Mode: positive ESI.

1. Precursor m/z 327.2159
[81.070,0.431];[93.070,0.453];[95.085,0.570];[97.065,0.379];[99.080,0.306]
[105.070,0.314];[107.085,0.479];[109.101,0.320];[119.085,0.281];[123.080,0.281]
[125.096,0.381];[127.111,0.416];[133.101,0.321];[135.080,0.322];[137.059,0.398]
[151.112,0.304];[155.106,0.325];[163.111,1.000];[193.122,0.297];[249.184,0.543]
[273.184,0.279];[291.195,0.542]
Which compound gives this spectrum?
C18H31O5+; most likely C18H30O5 as [M+H]+. No structure assigned. It comes off at 4.0 min.

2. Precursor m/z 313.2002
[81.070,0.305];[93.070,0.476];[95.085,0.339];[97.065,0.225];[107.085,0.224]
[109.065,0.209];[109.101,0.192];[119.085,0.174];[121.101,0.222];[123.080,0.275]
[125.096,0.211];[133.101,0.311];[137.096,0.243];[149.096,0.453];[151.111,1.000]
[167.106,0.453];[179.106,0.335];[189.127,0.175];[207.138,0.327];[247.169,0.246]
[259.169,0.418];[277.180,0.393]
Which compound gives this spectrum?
Composition C17H29O5+; not identified further. It comes off at 4.0 min.

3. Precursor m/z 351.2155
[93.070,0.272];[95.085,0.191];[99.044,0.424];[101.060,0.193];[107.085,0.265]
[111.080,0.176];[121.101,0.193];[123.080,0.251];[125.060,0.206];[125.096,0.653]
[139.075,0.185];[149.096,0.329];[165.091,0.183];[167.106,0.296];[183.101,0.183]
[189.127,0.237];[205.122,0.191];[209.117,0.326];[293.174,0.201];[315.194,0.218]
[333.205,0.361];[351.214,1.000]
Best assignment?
No annotation. It comes off at 4.1 min.

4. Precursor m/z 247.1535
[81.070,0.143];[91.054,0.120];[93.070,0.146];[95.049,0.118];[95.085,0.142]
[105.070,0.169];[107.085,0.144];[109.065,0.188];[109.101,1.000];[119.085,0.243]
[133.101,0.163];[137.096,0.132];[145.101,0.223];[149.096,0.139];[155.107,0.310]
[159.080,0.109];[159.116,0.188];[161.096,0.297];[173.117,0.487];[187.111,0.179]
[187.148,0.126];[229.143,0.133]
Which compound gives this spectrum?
C12H23O5+; most likely C12H22O5 as [M+H]+. No structure assigned. It comes off at 4.0 min.

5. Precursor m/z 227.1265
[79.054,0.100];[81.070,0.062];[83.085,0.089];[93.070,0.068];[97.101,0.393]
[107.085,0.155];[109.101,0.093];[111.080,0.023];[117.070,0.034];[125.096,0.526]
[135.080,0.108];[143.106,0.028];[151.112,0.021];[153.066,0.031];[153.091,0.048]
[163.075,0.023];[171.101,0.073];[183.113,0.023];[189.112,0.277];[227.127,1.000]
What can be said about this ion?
Composition C12H19O4+; not identified further. Possibly formed in the source. It comes off at 4.1 min.

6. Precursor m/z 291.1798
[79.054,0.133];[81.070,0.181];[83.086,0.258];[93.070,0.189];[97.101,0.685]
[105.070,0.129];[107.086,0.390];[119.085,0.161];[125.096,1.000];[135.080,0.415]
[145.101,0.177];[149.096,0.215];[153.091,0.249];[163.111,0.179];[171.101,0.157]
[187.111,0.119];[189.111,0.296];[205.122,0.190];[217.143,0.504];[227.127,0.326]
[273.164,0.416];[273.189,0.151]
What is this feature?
C14H27O6+; most likely C14H26O6 as [M+H]+. No structure assigned. It comes off at 4.0 min.
Structure candidates for C14H26O6 [M+H]+, most likely first: 9-O-(2,3-dihydroxypropyl) 1-O-ethyl nonanedioate, CCOC(=O)CCCCCCCC(=O)OCC(O)CO (in silico) 18%; other 82%

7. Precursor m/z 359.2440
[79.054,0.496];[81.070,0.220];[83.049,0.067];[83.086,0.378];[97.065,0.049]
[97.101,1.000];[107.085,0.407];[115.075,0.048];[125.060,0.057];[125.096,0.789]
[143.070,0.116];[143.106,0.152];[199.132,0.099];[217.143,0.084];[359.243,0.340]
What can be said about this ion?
Main product ions: 97.101 C7H13+, 79.054 C6H7+. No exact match. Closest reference: Dibutyl nonanedioate, CCCCOC(=O)CCCCCCCC(=O)OCCCC ([M+H]+ 301.2373), shifted by +58.0055 (+C2H2O2). That gives C19H34O6 ([M+H]+). The scaffold is a hypothesis. It comes off at 4.0 min.

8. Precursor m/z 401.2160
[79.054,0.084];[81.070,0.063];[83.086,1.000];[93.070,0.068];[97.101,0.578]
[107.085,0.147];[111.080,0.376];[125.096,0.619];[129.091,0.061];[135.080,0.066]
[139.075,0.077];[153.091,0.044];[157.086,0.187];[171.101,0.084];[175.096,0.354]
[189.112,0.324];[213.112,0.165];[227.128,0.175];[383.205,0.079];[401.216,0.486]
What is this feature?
Peaks explained: 189.112 C9H17O4+, 175.096 C8H15O4+, 157.086 C8H13O3+, 111.080 C7H11O+, 97.101 C7H13+, 83.086 C6H11+. Ion formula probably C20H33O8+. It comes off at 4.1 min.

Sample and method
Source given for the study: Homo sapiens
Mass spectrometer: Q Exactive
Study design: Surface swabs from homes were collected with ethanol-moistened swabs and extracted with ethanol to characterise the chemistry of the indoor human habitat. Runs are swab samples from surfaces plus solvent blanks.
Setting: house
Material: surface swab
Extract: ethanol
Project: Homechem LCMS data
